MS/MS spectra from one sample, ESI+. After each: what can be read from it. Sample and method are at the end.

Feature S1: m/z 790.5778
above 50% of base peak: 790.5794 [C46H81NO7P+ precursor]. 20-50%: 184.0732. below 5%: 71.0718 81.0709 109.0991 126.0274 143.1182 145.1016 [C11H13+] 185.0729 280.1050 339.2865 376.3158 463.3024 480.2856 [C26H43NO5P+] 510.2884 629.5313 746.5211.
Call: ether phosphatidylcholine; PC O-38:7; C46H80NO7P; [M+H]+. Sum composition; the individual chains are not resolved. RT 10.8 min.

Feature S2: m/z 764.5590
above 50% of base peak: 184.0726. 20-50%: 764.5665 [C44H79NO7P+ precursor]. 5-20%: 71.0720 86.0956 [C5H12N+] 185.0782 274.2496 275.2510 332.2144 595.4716 602.5472.
Call: ether phosphatidylcholine; PC O-36:6; C44H78NO7P; [M+H]+. Sum composition; the individual chains are not resolved. RT 11.0 min.

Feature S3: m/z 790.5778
above 50% of base peak: 790.5795 [C46H81NO7P+ precursor]. 20-50%: 60.0808 [C3H10N+] 86.0971 [C5H12N+] 95.0097 95.0329 [C2H7O4+] 113.0505 126.0276 127.0360 157.0459 184.0722 185.0398 362.3031 376.3175. 5-20%: 66.0063 68.9941 104.1075 [C5H14NO+] 108.0172 123.0023 132.0990 141.0558 194.1151 203.0523 274.2141 336.2734 363.3043 [C27H39+] 364.3054 393.1697 405.3181 441.2605 462.2863 480.2883 [C26H43NO5P+] 594.3970 608.4108 610.5118 628.5217 629.5437.
Call: [M+H]+ of PC O-38:7, C46H80NO7P (rule-based lipid annotation). RT 10.8 min.

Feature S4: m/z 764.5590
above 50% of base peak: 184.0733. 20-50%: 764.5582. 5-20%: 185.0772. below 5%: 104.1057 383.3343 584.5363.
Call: Lipid: PC O-36:6 (C44H78NO7P, [M+H]+). RT 11.4 min.

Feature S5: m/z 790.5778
above 50% of base peak: 184.0727. 5-20%: 104.1054 790.5811 [C46H81NO7P+ precursor]. below 5%: 86.0970 [C5H12N+] 196.0700.
Call: [M+H]+ of PC O-38:7, C46H80NO7P (rule-based lipid annotation). RT 11.0 min.

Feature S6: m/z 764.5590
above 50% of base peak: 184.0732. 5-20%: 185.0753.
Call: ether phosphatidylcholine; PC O-36:6; C44H78NO7P; [M+H]+. RT 11.0 min.

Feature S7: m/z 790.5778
above 50% of base peak: 184.0730. 20-50%: 72.0807 [C4H10N+]. 5-20%: 57.0704 [C4H9+] 69.0704 [C5H9+] 83.0862 [C6H11+] 87.0998 93.0689 [C7H9+] 95.0850 [C7H11+] 96.0152 101.0703 104.1065 [C5H14NO+] 105.0686 109.0996 112.0118 125.0010 185.0756 202.0429 250.1549 348.1906 377.3194 466.2262 506.4243 628.5255 630.5324 747.4760 790.5800 [C46H81NO7P+ precursor]. below 5%: 391.3382.
Call: ether phosphatidylcholine; PC O-38:7; C46H80NO7P; [M+H]+. Only the total of carbons and double bonds is known. RT 10.9 min.

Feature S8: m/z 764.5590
above 50% of base peak: 184.0734. 20-50%: 764.5588 [C44H79NO7P+ precursor]. 5-20%: 170.0586 [C4H13NO4P+] 185.0771 257.2262 [C19H29+] 258.2289 285.2577 [C21H33+] 309.2651 328.3231 370.3351 464.4148 584.5446 597.4862 602.5493 [C39H72NO3+] 603.5890. below 5%: 81.0678 274.2490.
Call: Level 3: PC O-36:6 | C44H78NO7P | [M+H]+. Sum composition; the individual chains are not resolved. RT 11.1 min.

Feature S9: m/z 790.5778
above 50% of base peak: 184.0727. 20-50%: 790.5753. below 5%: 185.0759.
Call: Lipid: PC O-38:7 (C46H80NO7P, [M+H]+). Sum composition; the individual chains are not resolved. RT 11.4 min.

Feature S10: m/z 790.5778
above 50% of base peak: 790.5797 [C46H81NO7P+ precursor]. 20-50%: 184.0730. 5-20%: 354.3381 [C22H44NO2+] 405.2169 [C23H34O4P+]. below 5%: 185.0769 396.3493 624.5026.
Call: ether phosphatidylcholine; PC O-38:7; C46H80NO7P; [M+H]+. RT 11.0 min.

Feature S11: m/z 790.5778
above 50% of base peak: 184.0727 790.5799 [C46H81NO7P+ precursor]. 5-20%: 95.0096 126.0270 242.1957 437.2275 667.4369 680.5673 720.4478. below 5%: 104.1078 [C5H14NO+] 147.9849 170.0541 227.0907 317.1161 339.2915 376.3247 377.3188 629.5231 677.4008.
Call: ether phosphatidylcholine; PC O-38:7; C46H80NO7P; [M+H]+. RT 10.9 min.

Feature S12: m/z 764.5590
above 50% of base peak: 184.0728. 20-50%: 86.0965 [C5H12N+] 125.0001 [C2H6O4P+]. 5-20%: 60.0803 [C3H10N+] 166.0594 185.0761. below 5%: 104.1051 126.0033 186.0773.
Call: Level 3: PC O-36:6 | C44H78NO7P | [M+H]+. RT 11.4 min.

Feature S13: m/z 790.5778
above 50% of base peak: 184.0721. 20-50%: 86.0950 124.9990 [C2H6O4P+] 159.0251. 5-20%: 56.0494 [C3H6N+] 60.0439 [C2H6NO+] 60.0802 [C3H10N+] 69.0706 [C5H9+] 81.0177 [CH5O4+] 83.0843 104.1055 123.0791 131.0867 132.1033 145.1008 [C11H13+] 185.0768 226.1356 467.2523 523.2990 535.3138 661.4985 731.6461 774.5934 790.5771 [C46H81NO7P+ precursor].
Call: Level 3: PC O-38:7 | C46H80NO7P | [M+H]+. RT 11.0 min.

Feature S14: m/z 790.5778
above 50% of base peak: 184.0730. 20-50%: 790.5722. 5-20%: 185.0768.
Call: [M+H]+ of PC O-38:7, C46H80NO7P (rule-based lipid annotation). Only the total of carbons and double bonds is known. RT 11.4 min.

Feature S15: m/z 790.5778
above 50% of base peak: 790.5788 [C46H81NO7P+ precursor]. 5-20%: 60.0802 [C3H10N+] 184.0746 407.3656 534.4456 548.6866. below 5%: 86.0964 [C5H12N+] 334.2680 465.2185 480.2838 573.3869 624.5014 628.5649 [C41H74NO3+] 638.5121 700.5564 [C44H77O4P+•] 710.4196 726.4948 731.4584 732.5059 [C43H73O7P+•].
Call: [M+H]+ of PC O-38:7, C46H80NO7P (rule-based lipid annotation). Only the total of carbons and double bonds is known. RT 10.9 min.

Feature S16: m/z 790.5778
above 50% of base peak: 790.5801 [C46H81NO7P+ precursor]. 5-20%: 184.0722. below 5%: 156.1445 196.0729 [C6H15NO4P+] 281.0954 [C21H13O+] 374.2825 546.4494 [C34H60NO4+] 775.7545.
Call: Lipid: PC O-38:7 (C46H80NO7P, [M+H]+). RT 10.8 min.

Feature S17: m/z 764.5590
above 50% of base peak: 86.0963 [C5H12N+] 184.0728. 20-50%: 124.9995 [C2H6O4P+]. 5-20%: 60.0815 [C3H10N+] 71.0732 81.0692 [C6H9+] 83.0849 [C6H11+] 107.0826 119.0848 [C9H11+] 185.0778. below 5%: 55.0175 [C3H3O+] 72.0806 [C4H10N+] 302.2827 [C21H36N+].
Call: ether phosphatidylcholine; PC O-36:6; C44H78NO7P; [M+H]+. RT 11.0 min.

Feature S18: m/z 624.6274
above 50% of base peak: 57.0700 [C4H9+] 70.0649 [C4H8N+] 88.0749 [C4H10NO+]. 20-50%: 71.0840 83.0829 91.0539 [C7H7+] 102.0896 178.0756 311.2958 [C20H39O2+]. 5-20%: 67.0542 [C5H7+] 69.0691 [C5H9+] 84.0867 85.0644 [C5H9O+] 94.0726 105.0682 107.0847 [C8H11+] 115.0383 [C5H7O3+] 120.0930 [C9H12+•] 143.0840 145.1006 [C11H13+] 185.1334 215.1445 290.2815 340.3568 [C22H46NO+] 358.3675 [C22H48NO2+] 563.8646. below 5%: 283.2057.
Call: Ion formula C40H82NO3+; adduct and structure open. Class: Fatty Acyls. RT 10.8 min.
Ranked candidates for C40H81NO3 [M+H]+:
  2-[2-hydroxyethyl(octadecyl)amino]ethyl octadecanoate, CCCCCCCCCCCCCCCCCCN(CCO)CCOC(=O)CCCCCCCCCCCCCCCCC 48%
  none of these 52%

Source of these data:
Organism: Tunicata
Acquired on: 6545 Q-TOF LC/MS
Preparation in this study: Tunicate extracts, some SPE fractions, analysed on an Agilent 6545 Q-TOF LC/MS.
Method: Agilent 6545 Q-TOF LC/MS
Material: tunicate
Project: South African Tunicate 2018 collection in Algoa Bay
